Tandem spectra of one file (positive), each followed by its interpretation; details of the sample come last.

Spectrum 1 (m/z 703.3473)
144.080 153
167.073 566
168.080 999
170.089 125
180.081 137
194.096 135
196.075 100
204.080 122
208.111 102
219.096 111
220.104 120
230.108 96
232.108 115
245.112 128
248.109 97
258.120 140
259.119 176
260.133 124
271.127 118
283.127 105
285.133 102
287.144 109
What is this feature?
Melosuavine E, C42H46N4O6, [M+H]+, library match (level 2). SMILES CCC12C=CCN3CCC4(C(=Nc5cc(O)c(C6C=CC7(CC)CC(C(=O)OC)C8=Nc9c(O)cccc9C89CCN6C79)cc54)C(C(=O)OC)C1)C32.

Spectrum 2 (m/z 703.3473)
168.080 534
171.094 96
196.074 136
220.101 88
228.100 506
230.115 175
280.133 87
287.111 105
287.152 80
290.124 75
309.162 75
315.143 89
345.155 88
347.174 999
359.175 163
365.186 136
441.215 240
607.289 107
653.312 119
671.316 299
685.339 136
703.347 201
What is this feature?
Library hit: Melosuavine E; C42H46N4O6; [M+H]+; CCC12C=CCN3CCC4(C(=Nc5cc(O)c(C6C=CC7(CC)CC(C(=O)OC)C8=Nc9c(O)cccc9C89CCN6C79)cc54)C(C(=O)OC)C1)C32.

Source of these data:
Extract: methanol
Run type: standard
Method: Agilent 6530 ESI-Q-TOF positive mode, C18, MS/MS 30/50/70 eV
Material: standard: Melosuavine%20E
Title: MetaboLights MTBLS142 - GNPS Collected tandem mass spectrometry data on monoterpene indole alkaloids from natural product chemistry research
Accession: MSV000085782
